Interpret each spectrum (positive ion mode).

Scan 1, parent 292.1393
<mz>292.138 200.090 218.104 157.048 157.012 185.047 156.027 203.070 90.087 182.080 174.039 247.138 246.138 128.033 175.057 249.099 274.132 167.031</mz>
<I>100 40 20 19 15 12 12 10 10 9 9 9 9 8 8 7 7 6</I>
<ann>"" "C9H14NO4+ (C3H8O3 lost)" "C9H16NO5+ (C3H6O2 lost)" "C7H9O4+ (C5H13NO3 lost)" "C6H5O5+ (C6H17NO2 lost)" "" "C6H6NO4+ (C6H16O3 lost)" "C12H11O3+ (H11NO4 lost)" "" "C9H12NO3+ (C3H10O4 lost)" "C6H8NO5+ (C6H14O2 lost)" "" "" "C5H6NO3+ (C7H16O4 lost)" "" "" "" ""</ann>
-> Likely formula C12H21NO7 ([M+H]+, ion C12H22NO7+). Likely class: Carboxylic acids and derivatives. Eluted at 136 s.

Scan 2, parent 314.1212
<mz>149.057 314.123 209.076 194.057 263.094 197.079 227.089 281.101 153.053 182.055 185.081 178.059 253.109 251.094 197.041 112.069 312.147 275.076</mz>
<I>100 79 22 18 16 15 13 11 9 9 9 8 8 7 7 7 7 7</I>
<ann>"" "precursor" "C9H14NaO4+ (C3H7NO3 lost)" "" "" "" "" "" "C8H9O3+ (C4H12NNaO4 lost)" "" "C9H13O4+ (C3H8NNaO3 lost)" "" "" "" "C7H10NaO5+ (C5H11NO2 lost)" "" "" ""</ann>
-> Likely formula C12H21NO7 ([M+Na]+, ion C12H21NNaO7+). Likely class: Carboxylic acids and derivatives. This ion alone may not settle the call. Eluted at 136 s.

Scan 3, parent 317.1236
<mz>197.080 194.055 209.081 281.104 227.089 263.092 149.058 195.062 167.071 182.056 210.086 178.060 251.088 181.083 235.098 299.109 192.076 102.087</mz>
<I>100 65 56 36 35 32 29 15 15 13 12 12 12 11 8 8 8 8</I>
<ann>"C10H13O4+ (C4H8O4 lost)" "" "C11H13O4+ (C3H8O4 lost)" "" "C11H15O5+ (C3H6O3 lost)" "C14H15O5+ (3 H2O lost)" "C9H9O2+ (C5H12O6 lost)" "" "C9H11O3+ (C5H10O5 lost)" "" "" "" "C13H15O5+ (CH6O3 lost)" "" "C13H15O4+ (CH6O4 lost)" "C14H19O7+ (H2O lost)" "" ""</ann>
-> Likely formula C14H20O8 ([M+H]+, ion C14H21O8+). Eluted at 137 s.

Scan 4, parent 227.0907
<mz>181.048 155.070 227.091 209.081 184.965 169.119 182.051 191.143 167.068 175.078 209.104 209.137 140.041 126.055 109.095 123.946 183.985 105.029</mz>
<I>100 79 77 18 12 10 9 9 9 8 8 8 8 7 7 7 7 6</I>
<ann>"C9H9O4+ (C2H6O lost)" "C8H11O3+ (C3H4O2 lost)" "precursor" "C11H13O4+ (H2O lost)" "" "" "" "" "C9H11O3+ (C2H4O2 lost)" "" "" "" "" "" "" "" "" ""</ann>
-> Likely formula C11H14O5 ([M+H]+, ion C11H15O5+). Eluted at 142 s.
Ranked candidates for C11H14O5 [M+H]+: COc1cc(C(=O)CCO)cc(OC)c1O (33%) | 3-hydroxy-1-(2-hydroxy-4,5-dimethoxyphenyl)propan-1-one, COc1cc(O)c(C(=O)CCO)cc1OC (15%) | 3-hydroxy-1-(3-hydroxy-4,5-dimethoxyphenyl)propan-1-one, COc1cc(C(=O)CCO)cc(O)c1OC (6%) | 3-hydroxy-1-(2-hydroxy-4,6-dimethoxyphenyl)propan-1-one, COc1cc(O)c(C(=O)CCO)c(OC)c1 (3%) | something else (43%)

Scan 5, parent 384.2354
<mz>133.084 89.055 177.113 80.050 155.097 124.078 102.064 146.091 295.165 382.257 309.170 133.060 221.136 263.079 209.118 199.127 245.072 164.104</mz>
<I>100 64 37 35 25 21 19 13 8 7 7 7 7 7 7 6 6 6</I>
<ann>"C6H13O3+" "" "C8H17O4+" "C5H6N+" "" "" "" "" "" "" "" "C7H10NaO+" "C10H21O5+ (C8H14NNaO lost)" "" "C12H17O3+ (C6H18NNaO3 lost)" "" "" "C8H15NNaO+"</ann>
-> Likely formula C18H35NO6 ([M+Na]+, ion C18H35NNaO6+). This ion alone may not settle the call. Eluted at 167 s.

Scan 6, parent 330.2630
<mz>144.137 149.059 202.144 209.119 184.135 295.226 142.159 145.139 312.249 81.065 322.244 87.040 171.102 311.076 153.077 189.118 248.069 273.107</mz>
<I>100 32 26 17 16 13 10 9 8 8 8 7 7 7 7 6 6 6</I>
<ann>"C8H18NO+ (C10H18O3 lost)" "C9H9O2+ (C9H27NO2 lost)" "C10H20NO3+ (C8H16O lost)" "" "" "C18H31O3+ (H2O + NH3 lost)" "C9H20N+ (C9H16O4 lost)" "" "C18H34NO3+ (H2O lost)" "" "" "" "C9H15O3+ (C9H21NO lost)" "" "" "" "" ""</ann>
-> Ion formula C18H36NO4+; adduct and structure open. Eluted at 194 s.

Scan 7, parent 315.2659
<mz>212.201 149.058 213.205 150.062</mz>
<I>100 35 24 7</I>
<ann>"C13H26NO+ (C4H9NO2 lost)" "C9H9O2+ (C8H26N2O lost)" "" ""</ann>
-> Ion formula C17H35N2O3+; adduct and structure open. Eluted at 198 s.
Ranked candidates for C17H34N2O3 [M+H]+: 2-[3-(decanoylamino)propyl-dimethylazaniumyl]acetate, CCCCCCCCCC(=O)NCCC[N+](C)(C)CC(=O)[O-] (53%) | something else (47%)

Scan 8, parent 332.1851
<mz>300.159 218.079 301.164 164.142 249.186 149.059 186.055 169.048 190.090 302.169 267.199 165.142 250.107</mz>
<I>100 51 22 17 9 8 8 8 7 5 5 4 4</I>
<ann>"C18H22NO3+ (CH4O lost)" "C12H12NO3+ (C7H14O lost)" "" "C11H18N+ (C8H8O4 lost)" "C16H25O2+ (C3HNO2 lost)" "C9H9O2+ (C10H17NO2 lost)" "C11H8NO2+ (C8H18O2 lost)" "C8H9O4+ (C11H17N lost)" "" "" "" "" "C13H16NO4+ (C6H10 lost)"</ann>
-> Ion formula C19H26NO4+; adduct and structure open. Eluted at 207 s.

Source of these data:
Organism or sample type: Homo sapiens
Acquired on: maXis
This injection: material: skin; clinical group: healthy
Project: DrugMetabolism
Tags: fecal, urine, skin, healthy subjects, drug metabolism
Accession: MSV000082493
